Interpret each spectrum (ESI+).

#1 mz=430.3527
311.294:999[C20H39O2+] 349.274:129[C22H37O3+ (C2H11NO2 lost)] 95.086:60[C7H11+] 79.054:53[C6H7+] 121.101:47[C9H13+] 81.070:44[C6H9+] 253.253:43[C17H33O+] 93.070:40[C7H9+] 91.054:40[C7H7+] 109.101:40
ID: The ion is C24H48NO5+. Estimated probability 0.98. RT = 683 s

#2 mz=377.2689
345.242:999[C22H33O3+ (CH4O lost)] 191.106:731[C12H15O2+] 135.117:523[C10H15+] 231.159:490[C12H23O4+] 153.127:389[C10H17O+] 261.184:268[C17H25O2+] 377.270:233[C23H37O4+ (precursor)] 203.143:226[C14H19O+] 163.111:169[C11H15O+] 317.245:169
ID: C23H37O4+; most likely C23H36O4 as [M+H]+. No structure assigned. Estimated probability 0.95. RT = 688 s

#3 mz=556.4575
76.040:999[C2H6NO2+] 298.237:951[C17H32NO3+] 316.248:201[C17H34NO4+] 135.117:170[C10H15+] 149.132:160[C11H17+] 109.101:148[C8H13+] 83.086:146[C6H11+] 121.101:137[C9H13+] 205.195:134[C15H25+] 95.086:132[C7H11+]
ID: The ion is C32H62NO6+. Estimated probability 1.00. RT = 754 s

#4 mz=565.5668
310.310:999[C20H40NO+] 282.279:985[C18H36NO+] 281.295:287[C18H37N2+] 309.326:285[C20H41N2+] 299.305:203[C18H39N2O+] 327.337:183[C20H43N2O+] 565.567:121[C36H73N2O2+ (precursor)] 547.554:15
ID: The ion is C36H73N2O2+. Likely class: Fatty Acyls. Estimated probability 1.00. RT = 759 s

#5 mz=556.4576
76.040:999[C2H6NO2+] 298.237:688[C17H32NO3+] 223.205:166[C15H27O+] 121.101:156[C9H13+] 205.196:154[C15H25+] 316.248:143[C17H34NO4+] 135.117:142[C10H15+] 83.086:123[C6H11+] 97.101:106[C7H13+] 149.132:90[C11H17+]
ID: The ion is C32H62NO6+. Estimated probability 1.00. RT = 760 s

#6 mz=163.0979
163.098:999[C8H11N4+ (precursor)] 81.045:164[C4H5N2+ (C4H6N2 lost)] 122.071:161[C6H8N3+ (C2H3N lost)] 140.082:93 123.079:73[C6H9N3+•] 136.087:40[C7H10N3+ (HCN lost)] 82.053:40 146.071:24[C8H8N3+ (NH3 lost)] 121.076:17[C7H9N2+ (CH2N2 lost)] 95.060:12[C5H7N2+ (C3H4N2 lost)]
ID: The ion is C8H11N4+. Estimated probability 1.00. RT = 766 s

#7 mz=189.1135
189.114:999[C10H13N4+ (precursor)] 172.087:345[C10H10N3+ (NH3 lost)] 148.087:227[C8H10N3+ (C2H3N lost)] 107.060:60[C6H7N2+ (C4H6N2 lost)] 120.965:34 118.949:28 136.960:23 149.095:23 147.092:21[C9H11N2+ (CH2N2 lost)] 119.957:17
ID: The ion is C10H13N4+. Estimated probability 1.00. RT = 767 s

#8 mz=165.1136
165.114:999[C8H13N4+ (precursor)] 83.061:624[C4H7N2+ (C4H6N2 lost)] 148.087:478[C8H10N3+ (NH3 lost)] 124.087:230[C6H10N3+ (C2H3N lost)] 123.092:36[C7H11N2+ (CH2N2 lost)] 107.060:35[C6H7N2+ (C2H6N2 lost)] 122.071:34[C6H8N3+ (C2H5N lost)] 147.092:25 83.024:15 124.051:10
ID: The ion is C8H13N4+. Estimated probability 1.00. RT = 772 s

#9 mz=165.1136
165.114:999[C8H13N4+ (precursor)] 83.061:646[C4H7N2+ (C4H6N2 lost)] 148.087:498[C8H10N3+ (NH3 lost)] 124.087:297[C6H10N3+ (C2H3N lost)] 107.060:48[C6H7N2+ (C2H6N2 lost)] 123.092:45[C7H11N2+ (CH2N2 lost)] 147.091:21 122.071:15 125.071:9 124.051:8
ID: The ion is C8H13N4+. Estimated probability 1.00. RT = 777 s

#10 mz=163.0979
163.098:999[C8H11N4+ (precursor)] 81.045:165[C4H5N2+ (C4H6N2 lost)] 122.071:110[C6H8N3+ (C2H3N lost)] 123.079:83[C6H9N3+•] 140.082:46 136.087:38[C7H10N3+ (HCN lost)] 146.071:22[C8H8N3+ (NH3 lost)] 82.053:21 95.060:12[C5H7N2+ (C3H4N2 lost)] 121.076:11[C7H9N2+ (CH2N2 lost)]
ID: The ion is C8H11N4+. Estimated probability 1.00. RT = 778 s

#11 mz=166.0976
124.087:999[C6H10N3+ (C2H2O lost)] 166.097:620[C8H12N3O+ (precursor)] 125.082:261 125.071:113[C6H9N2O+ (C2H3N lost)] 149.082:71 83.061:61[C4H7N2+ (C4H5NO lost)] 149.071:56[C8H9N2O+ (NH3 lost)] 148.087:55[C8H10N3+ (H2O lost)] 149.091:24 84.064:24
ID: C8H12N3O+; most likely C8H11N3O as [M+H]+. No structure assigned. Estimated probability 0.88. RT = 778 s.
Ranked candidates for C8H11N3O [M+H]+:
N-(2,5-dimethylpyrimidin-4-yl)acetamide, CC(=O)Nc1nc(C)ncc1C (in silico) 0.09
CC(=O)Nc1cnc(C)nc1C (in silico) 0.04
CC(=O)Nc1nc(C)cnc1C (in silico) 0.04
other 0.83

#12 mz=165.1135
165.114:999[C8H13N4+ (precursor)] 83.060:605[C4H7N2+ (C4H6N2 lost)] 148.087:498[C8H10N3+ (NH3 lost)] 124.087:258[C6H10N3+ (C2H3N lost)] 107.060:55[C6H7N2+ (C2H6N2 lost)] 123.092:35[C7H11N2+ (CH2N2 lost)] 147.091:20 122.071:13 124.051:7
ID: The ion is C8H13N4+. Estimated probability 1.00. RT = 782 s

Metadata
Source given for the study: environmental samples
MS platform: Q Exactive
Extract: solid phase extraction (PPL), methanol
Material: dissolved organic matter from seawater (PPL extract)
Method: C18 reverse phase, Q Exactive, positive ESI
Study: Lab ETNP 2017 and 2018
MassIVE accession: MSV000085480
